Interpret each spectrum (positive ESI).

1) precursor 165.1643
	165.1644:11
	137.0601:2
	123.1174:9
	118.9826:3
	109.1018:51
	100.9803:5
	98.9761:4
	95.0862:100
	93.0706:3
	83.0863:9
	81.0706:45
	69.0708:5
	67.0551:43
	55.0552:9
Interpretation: Ion formula C12H21+; adduct and structure open. RT = 15.1 min.
Peak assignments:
55.0552 = C4H7+
67.0551 = C5H7+ (loss of C7H14)
69.0708 = C5H9+ (loss of C7H12)
81.0706 = C6H9+ (loss of C6H12)
83.0863 = C6H11+ (loss of C6H10)
95.0862 = C7H11+ (loss of C5H10)
109.1018 = C8H13+ (loss of C4H8)
123.1174 = C9H15+ (loss of C3H6)
165.1644 = precursor
Chance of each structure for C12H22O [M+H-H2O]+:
Geosmin, CC1CCCC2(C)CCCCC12O 6%
dodeca-3,5-dien-2-ol, CCCCCCC=CC=CC(C)O 6%
CCC=CC=CC(O)CCCCC (in silico) 3%
none of these 85%

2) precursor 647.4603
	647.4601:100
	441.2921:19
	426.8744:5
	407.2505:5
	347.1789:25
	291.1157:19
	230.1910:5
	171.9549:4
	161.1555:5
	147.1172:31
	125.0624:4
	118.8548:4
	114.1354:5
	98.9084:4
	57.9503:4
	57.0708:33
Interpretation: C42H64O3P+; most likely C42H63O3P as [M+H]+. No structure assigned. Likely class: Benzene and substituted derivatives. RT = 18.8 min.
Peak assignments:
57.0708 = C4H9+
147.1172 = C11H15+
291.1157 = C16H20O3P+
347.1789 = C20H28O3P+
647.4601 = precursor
Chance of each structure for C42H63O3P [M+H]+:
Irgafos 168, CC(C)(C)c1ccc(OP(Oc2ccc(C(C)(C)C)cc2C(C)(C)C)Oc2ccc(C(C)(C)C)cc2C(C)(C)C)c(C(C)(C)C)c1 30%
tris(3,5-ditert-butylphenyl) phosphite, CC(C)(C)c1cc(OP(Oc2cc(C(C)(C)C)cc(C(C)(C)C)c2)Oc2cc(C(C)(C)C)cc(C(C)(C)C)c2)cc(C(C)(C)C)c1 5%
none of these 65%

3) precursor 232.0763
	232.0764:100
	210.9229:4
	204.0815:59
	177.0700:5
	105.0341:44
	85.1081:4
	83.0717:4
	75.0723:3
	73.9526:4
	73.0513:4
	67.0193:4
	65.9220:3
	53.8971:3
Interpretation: Ion formula C16H10NO+; adduct and structure open. Another ion of the same compound would help confirm this. RT = 16.3 min.
Peak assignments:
105.0341 = C7H5O+
177.0700 = C14H9+ (loss of C2HNO)
204.0815 = C15H10N+ (loss of CO)
232.0764 = precursor

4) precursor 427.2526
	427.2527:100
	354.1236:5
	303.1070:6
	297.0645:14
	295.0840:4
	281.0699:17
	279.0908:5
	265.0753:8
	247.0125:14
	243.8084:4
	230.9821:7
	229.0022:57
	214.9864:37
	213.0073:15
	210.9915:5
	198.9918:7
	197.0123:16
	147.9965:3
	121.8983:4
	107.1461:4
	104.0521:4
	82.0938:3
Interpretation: Unassigned. RT = 15.8 min

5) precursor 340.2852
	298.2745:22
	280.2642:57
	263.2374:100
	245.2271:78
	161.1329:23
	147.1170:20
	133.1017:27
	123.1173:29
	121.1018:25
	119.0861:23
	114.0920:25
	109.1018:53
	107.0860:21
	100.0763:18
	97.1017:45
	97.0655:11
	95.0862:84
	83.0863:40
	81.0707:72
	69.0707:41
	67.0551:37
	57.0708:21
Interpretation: Ion formula C20H38NO3+; adduct and structure open. RT = 14.9 min.
Peak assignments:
57.0708 = C4H9+
67.0551 = C5H7+
69.0707 = C5H9+
81.0707 = C6H9+
83.0863 = C6H11+
95.0862 = C7H11+
97.0655 = C6H9O+
97.1017 = C7H13+
100.0763 = C5H10NO+
107.0860 = C8H11+
109.1018 = C8H13+
114.0920 = C6H12NO+
119.0861 = C9H11+
121.1018 = C9H13+
123.1173 = C9H15+
133.1017 = C10H13+
147.1170 = C11H15+
161.1329 = C12H17+
245.2271 = C18H29+ (loss of C2H9NO3)
263.2374 = C18H31O+ (loss of C2H7NO2)
280.2642 = C18H34NO+ (loss of C2H4O2)
298.2745 = C18H36NO2+ (loss of C2H2O)

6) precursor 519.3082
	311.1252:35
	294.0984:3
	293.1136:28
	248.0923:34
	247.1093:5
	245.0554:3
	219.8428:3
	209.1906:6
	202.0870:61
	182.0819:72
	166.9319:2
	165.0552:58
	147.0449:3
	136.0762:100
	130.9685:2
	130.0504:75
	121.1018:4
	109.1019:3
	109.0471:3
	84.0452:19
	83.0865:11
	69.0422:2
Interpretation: C28H43N2O7+; most likely C28H42N2O7 as [M+H]+. No structure assigned. Likely class: Carboxylic acids and derivatives. RT = 15.4 min.
Peak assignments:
83.0865 = C6H11+
84.0452 = C4H6NO+
130.0504 = C5H8NO3+
136.0762 = C8H10NO+
165.0552 = C9H9O3+
182.0819 = C9H12NO3+
202.0870 = C12H12NO2+
209.1906 = C14H25O+
247.1093 = C13H15N2O3+
248.0923 = C13H14NO4+
293.1136 = C14H17N2O5+
311.1252 = C14H19N2O6+

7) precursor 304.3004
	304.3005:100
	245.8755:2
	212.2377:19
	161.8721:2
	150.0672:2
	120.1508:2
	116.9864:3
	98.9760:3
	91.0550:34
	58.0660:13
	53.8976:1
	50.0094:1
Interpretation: [M]+ of C21H38N: Benzododecinium, CCCCCCCCCCCC[N+](C)(C)Cc1ccccc1, or an isomer much like it. Likely class: Benzene and substituted derivatives. RT = 21.0 min.
Peak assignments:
58.0660 = C3H8N+
91.0550 = C7H7+
212.2377 = C14H30N+ (loss of C7H8)
304.3005 = precursor
Chance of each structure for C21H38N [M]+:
Benzododecinium, CCCCCCCCCCCC[N+](C)(C)Cc1ccccc1 47%
none of these 53%

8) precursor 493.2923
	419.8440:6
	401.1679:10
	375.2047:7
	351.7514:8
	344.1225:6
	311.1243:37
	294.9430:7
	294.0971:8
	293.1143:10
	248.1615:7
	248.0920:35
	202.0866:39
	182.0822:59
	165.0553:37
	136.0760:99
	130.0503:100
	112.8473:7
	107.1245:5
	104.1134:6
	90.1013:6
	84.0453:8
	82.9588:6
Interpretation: C26H41N2O7+; most likely C26H40N2O7 as [M+H]+. No structure assigned. Likely class: Carboxylic acids and derivatives. RT = 15.0 min.
Peak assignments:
84.0453 = C4H6NO+
130.0503 = C5H8NO3+
136.0760 = C8H10NO+
165.0553 = C9H9O3+
182.0822 = C9H12NO3+
202.0866 = C12H12NO2+
248.0920 = C13H14NO4+
293.1143 = C14H17N2O5+
311.1243 = C14H19N2O6+
Chance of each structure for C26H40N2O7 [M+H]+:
CCCCCCCCCCCC(=O)NC(CCC(=O)NC(Cc1ccc(O)cc1)C(=O)O)C(=O)O (in silico) 22%
none of these 78%

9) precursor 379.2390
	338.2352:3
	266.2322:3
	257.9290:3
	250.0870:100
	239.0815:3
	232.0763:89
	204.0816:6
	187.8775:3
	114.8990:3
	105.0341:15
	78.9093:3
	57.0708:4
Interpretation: Best structure, with high confidence: Octocrylene, CCCCC(CC)COC(=O)C(C#N)=C(c1ccccc1)c1ccccc1 (C24H27NO2, [M+NH4]+). Likely class: Benzene and substituted derivatives. RT = 16.2 min.
Peak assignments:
105.0341 = C7H5O+
204.0816 = C15H10N+ from *C(C#N)=C(c1ccccc1)c1ccccc1
250.0870 = C16H12NO2+ from *OC(=O)C(C#N)=C(c1ccccc1)c1ccccc1
Chance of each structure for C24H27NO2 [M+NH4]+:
Octocrylene, CCCCC(CC)COC(=O)C(C#N)=C(c1ccccc1)c1ccccc1 95%
none of these 5%

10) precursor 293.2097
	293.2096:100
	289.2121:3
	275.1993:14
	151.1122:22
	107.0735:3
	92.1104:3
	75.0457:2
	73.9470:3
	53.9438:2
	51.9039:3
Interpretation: Ion formula C16H30NaO3+; adduct and structure open. Another ion of the same compound would help confirm this. RT = 15.1 min.
Peak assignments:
151.1122 = C10H15O+
275.1993 = C16H28NaO2+ (loss of H2O)
293.2096 = precursor

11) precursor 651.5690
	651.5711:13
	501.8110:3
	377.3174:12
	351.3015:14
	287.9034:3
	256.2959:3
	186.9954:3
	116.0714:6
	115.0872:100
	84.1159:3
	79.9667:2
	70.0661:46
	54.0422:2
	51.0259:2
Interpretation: C39H75N2O5+; most likely C39H74N2O5 as [M+H]+. No structure assigned. Likely class: Carboxylic acids and derivatives. RT = 20.4 min.
Peak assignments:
70.0661 = C4H8N+
115.0872 = C5H11N2O+
116.0714 = C5H10NO2+
351.3015 = C21H39N2O2+
377.3174 = C23H41N2O2+
651.5711 = precursor
Chance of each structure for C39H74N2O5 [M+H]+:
CCCCCCCCC=CCCCCCCCC(=O)OC(CCCCCCCCCCCCC)CC(=O)NC(CCCN)C(=O)O (in silico) 12%
CCCCCCCCC=CCCCCCCCC(=O)OC(CCCCCCCC)CCCCCCC(=O)NC(CCCN)C(=O)O 8%
CCCCCCC=CCCCCCCCC(=O)OC(CCCCCCCCC)CCCCCCCC(=O)NC(CCCN)C(=O)O 5%
none of these 75%

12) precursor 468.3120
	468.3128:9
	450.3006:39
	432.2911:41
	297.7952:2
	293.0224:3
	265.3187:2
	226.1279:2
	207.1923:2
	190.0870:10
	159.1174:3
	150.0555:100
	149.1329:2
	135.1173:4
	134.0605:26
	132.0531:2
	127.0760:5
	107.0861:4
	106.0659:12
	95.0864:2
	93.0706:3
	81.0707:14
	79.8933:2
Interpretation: Ion formula C29H42NO4+; adduct and structure open. Likely class: Prenol lipids. RT = 16.1 min.
Peak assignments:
81.0707 = C6H9+
106.0659 = C7H8N+
127.0760 = C7H11O2+
134.0605 = C8H8NO+
150.0555 = C8H8NO2+
190.0870 = C11H12NO2+
432.2911 = C29H38NO2+ (loss of 2 H2O)
450.3006 = C29H40NO3+ (loss of H2O)
468.3128 = precursor

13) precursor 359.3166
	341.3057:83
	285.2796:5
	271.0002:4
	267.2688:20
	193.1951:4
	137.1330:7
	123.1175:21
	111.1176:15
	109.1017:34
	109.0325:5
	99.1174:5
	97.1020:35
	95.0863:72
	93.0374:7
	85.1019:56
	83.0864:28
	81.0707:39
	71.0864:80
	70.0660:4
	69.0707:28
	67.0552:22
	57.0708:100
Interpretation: Lipid MG 18:0 (C21H42O4, [M+H]+), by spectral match. Class: monoacylglycerol. RT = 17.4 min.
Peak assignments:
57.0708 = C4H9+
67.0552 = C5H7+
69.0707 = C5H9+
71.0864 = C5H11+
81.0707 = C6H9+
83.0864 = C6H11+
85.1019 = C6H13+
95.0863 = C7H11+
97.1020 = C7H13+
99.1174 = C7H15+
109.1017 = C8H13+
111.1176 = C8H15+
123.1175 = C9H15+
137.1330 = C10H17+
267.2688 = C18H35O+ (loss of C3H8O3)
285.2796 = C18H37O2+ (loss of C3H6O2)
341.3057 = C21H41O3+ (loss of H2O)

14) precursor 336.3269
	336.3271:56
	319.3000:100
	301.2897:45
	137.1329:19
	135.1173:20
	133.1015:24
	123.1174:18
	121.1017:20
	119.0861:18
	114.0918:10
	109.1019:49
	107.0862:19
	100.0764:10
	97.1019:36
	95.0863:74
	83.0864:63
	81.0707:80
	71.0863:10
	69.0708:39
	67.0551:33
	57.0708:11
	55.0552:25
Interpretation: C22H42NO+; most likely C22H41NO as [M+H]+. No structure assigned. RT = 16.5 min.
Peak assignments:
55.0552 = C4H7+
57.0708 = C4H9+
67.0551 = C5H7+
69.0708 = C5H9+
71.0863 = C5H11+
81.0707 = C6H9+
83.0864 = C6H11+
95.0863 = C7H11+
97.1019 = C7H13+
100.0764 = C5H10NO+
107.0862 = C8H11+
109.1019 = C8H13+
114.0918 = C6H12NO+
119.0861 = C9H11+
121.1017 = C9H13+
123.1174 = C9H15+
133.1015 = C10H13+
135.1173 = C10H15+
137.1329 = C10H17+
301.2897 = C22H37+ (loss of H2O + NH3)
319.3000 = C22H39O+ (loss of NH3)
336.3271 = precursor

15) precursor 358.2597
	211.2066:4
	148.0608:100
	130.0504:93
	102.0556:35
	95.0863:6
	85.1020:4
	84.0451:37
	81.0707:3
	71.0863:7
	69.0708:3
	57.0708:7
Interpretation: [M+H]+ of C19H35NO5; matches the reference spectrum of C(CCCCCC)CCCCCCC(=O)NC(CCC(=O)O)C(=O)O. Branching and double-bond position are not determined by this spectrum. RT = 15.9 min.
Peak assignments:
81.0707 = C6H9+
84.0451 = C4H6NO+
85.1020 = C6H13+
95.0863 = C7H11+
102.0556 = C4H8NO2+
130.0504 = C5H8NO3+
148.0608 = C5H10NO4+
211.2066 = C14H27O+

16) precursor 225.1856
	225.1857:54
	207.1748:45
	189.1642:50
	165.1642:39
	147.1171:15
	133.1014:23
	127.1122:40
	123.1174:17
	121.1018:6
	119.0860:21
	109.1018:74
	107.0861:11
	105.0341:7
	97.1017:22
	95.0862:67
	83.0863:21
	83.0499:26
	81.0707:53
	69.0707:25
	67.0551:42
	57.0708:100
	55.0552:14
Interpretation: Ion formula C14H25O2+; adduct and structure open. RT = 15.1 min.
Peak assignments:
55.0552 = C4H7+
57.0708 = C4H9+
67.0551 = C5H7+
69.0707 = C5H9+
81.0707 = C6H9+
83.0499 = C5H7O+
83.0863 = C6H11+
95.0862 = C7H11+
97.1017 = C7H13+
107.0861 = C8H11+
109.1018 = C8H13+
119.0860 = C9H11+
121.1018 = C9H13+
123.1174 = C9H15+
127.1122 = C8H15O+ (loss of C6H10O)
147.1171 = C11H15+ (loss of C3H10O2)
165.1642 = C12H21+ (loss of C2H4O2)
189.1642 = C14H21+ (loss of 2 H2O)
207.1748 = C14H23O+ (loss of H2O)
225.1857 = precursor

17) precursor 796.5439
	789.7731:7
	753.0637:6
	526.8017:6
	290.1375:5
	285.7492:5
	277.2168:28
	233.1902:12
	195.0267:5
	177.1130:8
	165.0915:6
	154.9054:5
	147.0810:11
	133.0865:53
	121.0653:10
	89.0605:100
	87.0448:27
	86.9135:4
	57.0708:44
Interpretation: C40H78NO14+; most likely C40H74O14 as [M+NH4]+. No structure assigned. Likely class: Benzene and substituted derivatives. RT = 15.7 min.
Peak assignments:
57.0708 = C4H9+
87.0448 = C4H7O2+
89.0605 = C4H9O2+
121.0653 = C8H9O+
133.0865 = C6H13O3+
147.0810 = C10H11O+
165.0915 = C10H13O2+
177.1130 = C8H17O4+
233.1902 = C16H25O+
277.2168 = C18H29O2+
Chance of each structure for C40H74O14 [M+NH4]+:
Triton X-100.13, CC(C)(C)CC(C)(C)c1ccc(OCCOCCOCCOCCOCCOCCOCCOCCOCCOCCOCCOCCOCCO)cc1 48%
CCCCCCCCc1ccc(OCCOCCOCCOCCOCCOCCOCCOCCOCCOCCOCCOCCOCCO)cc1 15%
none of these 37%

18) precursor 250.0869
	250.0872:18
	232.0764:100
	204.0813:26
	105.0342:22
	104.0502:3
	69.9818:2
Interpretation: Ion formula C16H12NO2+; adduct and structure open. RT = 16.3 min.
Peak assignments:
105.0342 = C7H5O+
204.0813 = C15H10N+ (loss of CH2O2)
232.0764 = C16H10NO+ (loss of H2O)
250.0872 = precursor

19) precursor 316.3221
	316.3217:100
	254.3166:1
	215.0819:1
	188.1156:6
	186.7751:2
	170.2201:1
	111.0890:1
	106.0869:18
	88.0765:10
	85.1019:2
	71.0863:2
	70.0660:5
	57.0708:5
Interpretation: Ion formula C19H42NO2+; adduct and structure open. RT = 15.0 min.
Peak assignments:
57.0708 = C4H9+
71.0863 = C5H11+
85.1019 = C6H13+
316.3217 = precursor

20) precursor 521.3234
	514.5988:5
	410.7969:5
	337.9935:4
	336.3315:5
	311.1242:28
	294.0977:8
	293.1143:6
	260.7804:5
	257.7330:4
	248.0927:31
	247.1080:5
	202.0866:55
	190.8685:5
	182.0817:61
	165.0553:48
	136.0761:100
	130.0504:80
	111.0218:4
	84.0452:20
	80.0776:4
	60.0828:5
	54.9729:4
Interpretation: C28H45N2O7+; most likely C28H44N2O7 as [M+H]+. No structure assigned. Likely class: Carboxylic acids and derivatives. RT = 16.0 min.
Peak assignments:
84.0452 = C4H6NO+
130.0504 = C5H8NO3+
136.0761 = C8H10NO+
165.0553 = C9H9O3+
182.0817 = C9H12NO3+
202.0866 = C12H12NO2+
247.1080 = C13H15N2O3+
248.0927 = C13H14NO4+
293.1143 = C14H17N2O5+
294.0977 = C14H16NO6+
311.1242 = C14H19N2O6+
Chance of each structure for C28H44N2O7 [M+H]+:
CCCCCCCCCCCCCC(=O)NC(CCC(=O)NC(Cc1ccc(O)cc1)C(=O)O)C(=O)O (in silico) 18%
none of these 82%

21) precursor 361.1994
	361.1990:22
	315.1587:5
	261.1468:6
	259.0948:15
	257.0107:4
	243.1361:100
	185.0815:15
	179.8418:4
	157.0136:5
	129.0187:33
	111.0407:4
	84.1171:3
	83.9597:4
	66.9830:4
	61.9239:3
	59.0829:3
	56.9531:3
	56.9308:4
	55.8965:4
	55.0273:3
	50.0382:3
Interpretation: Ion formula C19H30NaO5+; adduct and structure open. Another ion of the same compound would help confirm this. RT = 15.1 min.
Peak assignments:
129.0187 = C5H5O4+
157.0136 = C6H5O5+
185.0815 = C9H13O4+
243.1361 = C14H20NaO2+
259.0948 = C13H16NaO4+
261.1468 = C14H22NaO3+
315.1587 = C17H24NaO4+ (loss of C2H6O)
361.1990 = precursor

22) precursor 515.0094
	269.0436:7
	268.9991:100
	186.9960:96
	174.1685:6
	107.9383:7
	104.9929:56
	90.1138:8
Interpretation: Not annotated. RT = 18.9 min

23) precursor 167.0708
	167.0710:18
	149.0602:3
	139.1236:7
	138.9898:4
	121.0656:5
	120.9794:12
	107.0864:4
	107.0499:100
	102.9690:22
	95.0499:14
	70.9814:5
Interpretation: C9H11O3+; most likely C9H10O3 as [M+H]+. No structure assigned. RT = 14.5 min.
Peak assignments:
95.0499 = C6H7O+ (loss of C3H4O2)
107.0499 = C7H7O+ (loss of C2H4O2)
121.0656 = C8H9O+ (loss of CH2O2)
167.0710 = precursor
Chance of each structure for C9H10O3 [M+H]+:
3-(4-hydroxyphenyl)propionic acid, O=C(O)CCc1ccc(O)cc1 10%
methyl 4-hydroxyphenylacetate, COC(=O)Cc1ccc(O)cc1 4%
none of these 86%

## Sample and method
Sample origin: Pseudomonas fluorescens
Acquired on: Q Exactive
Preparation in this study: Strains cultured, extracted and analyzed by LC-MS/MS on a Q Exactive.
Sample metadata: strain: XD-MeHg-B2
Project: Tiny Earth JGI strains Batch 1
Accession: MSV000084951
